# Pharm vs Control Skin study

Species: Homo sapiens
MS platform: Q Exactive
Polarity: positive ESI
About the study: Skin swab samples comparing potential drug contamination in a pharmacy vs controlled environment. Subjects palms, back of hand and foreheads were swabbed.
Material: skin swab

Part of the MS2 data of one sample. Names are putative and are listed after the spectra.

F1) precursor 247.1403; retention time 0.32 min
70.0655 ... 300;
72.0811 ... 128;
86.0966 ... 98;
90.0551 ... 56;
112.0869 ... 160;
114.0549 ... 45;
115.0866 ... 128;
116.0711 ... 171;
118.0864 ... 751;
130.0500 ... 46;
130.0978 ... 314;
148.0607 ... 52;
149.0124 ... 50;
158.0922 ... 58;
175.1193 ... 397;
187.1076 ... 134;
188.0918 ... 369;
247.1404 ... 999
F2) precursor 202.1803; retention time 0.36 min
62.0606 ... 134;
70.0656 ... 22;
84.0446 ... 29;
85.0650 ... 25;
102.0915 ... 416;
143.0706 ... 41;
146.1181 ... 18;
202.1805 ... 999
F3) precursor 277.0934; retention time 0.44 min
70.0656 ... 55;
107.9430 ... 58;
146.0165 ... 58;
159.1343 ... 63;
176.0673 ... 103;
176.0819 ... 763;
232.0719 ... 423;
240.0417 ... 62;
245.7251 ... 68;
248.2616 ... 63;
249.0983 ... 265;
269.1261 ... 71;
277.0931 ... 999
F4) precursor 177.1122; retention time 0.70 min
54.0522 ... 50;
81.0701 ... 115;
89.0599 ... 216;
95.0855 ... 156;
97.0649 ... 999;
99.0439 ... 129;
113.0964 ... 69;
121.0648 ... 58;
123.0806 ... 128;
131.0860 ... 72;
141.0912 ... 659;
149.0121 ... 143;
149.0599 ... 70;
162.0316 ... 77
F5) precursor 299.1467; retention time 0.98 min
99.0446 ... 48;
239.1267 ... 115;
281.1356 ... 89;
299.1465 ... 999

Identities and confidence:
F1 (247.1403): Likely formula C9H18N4O4 ([M+H]+, ion C9H19N4O4+).
Peak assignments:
247.1404 C9H19N4O4+ (precursor)
188.0918 C8H14NO4+
187.1076 C8H15N2O3+
175.1193 C6H15N4O2+
158.0922 C6H12N3O2+
148.0607 C5H10NO4+
130.0978 C5H12N3O+
130.0500 C5H8NO3+
118.0864 C5H12NO2+
116.0711 C5H10NO2+
115.0866 C5H11N2O+
114.0549 C5H8NO2+
112.0869 C5H10N3+
90.0551 C3H8NO2+
86.0966 C5H12N+
72.0811 C4H10N+
70.0655 C4H8N+
Structure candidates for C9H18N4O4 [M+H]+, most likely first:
CC(O)C(=O)NC(CCCNC(=N)N)C(=O)O (in silico) 0.13
something else 0.87
F2 (202.1803): Formula C11H23NO2, ion [M+H]+. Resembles 4-Hydroxy-1-(2-hydroxyethyl)-2,2,6,6-tetramethylpiperidine (CC1(C)CC(O)CC(C)(C)N1CCO) but not peak for peak; possibly an isomer.
Peak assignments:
202.1805 C11H24NO2+ (precursor)
146.1181 C7H16NO2+
102.0915 C5H12NO+
85.0650 C5H9O+
62.0606 C2H8NO+
F3 (277.0934): Composition C12H13N4O4+; not identified further.
Peak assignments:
277.0931 C12H13N4O4+ (precursor)
249.0983 C11H13N4O3+
232.0719 C11H10N3O3+
176.0819 C9H10N3O+
70.0656 C4H8N+
F4 (177.1122): Likely formula C8H16O4 ([M+H]+, ion C8H17O4+).
Peak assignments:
141.0912 C8H13O2+
113.0964 C7H13O+
99.0439 C5H7O2+
97.0649 C6H9O+
95.0855 C7H11+
89.0599 C4H9O2+
81.0701 C6H9+
Structure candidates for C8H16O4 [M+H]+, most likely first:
CC(O)C1(O)CCC(O)OC1C (in silico) 0.08
2,3-Dihydropyrenophorolic acid, CC(O)CCC(O)CCC(=O)O 0.04
something else 0.88
F5 (299.1467): Likely formula C13H24O6 ([M+Na]+, ion C13H24NaO6+). (p = 0.94).
Peak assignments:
299.1465 C13H24NaO6+ (precursor)
281.1356 C13H22NaO5+
239.1267 C11H20NaO4+
99.0446 C5H7O2+
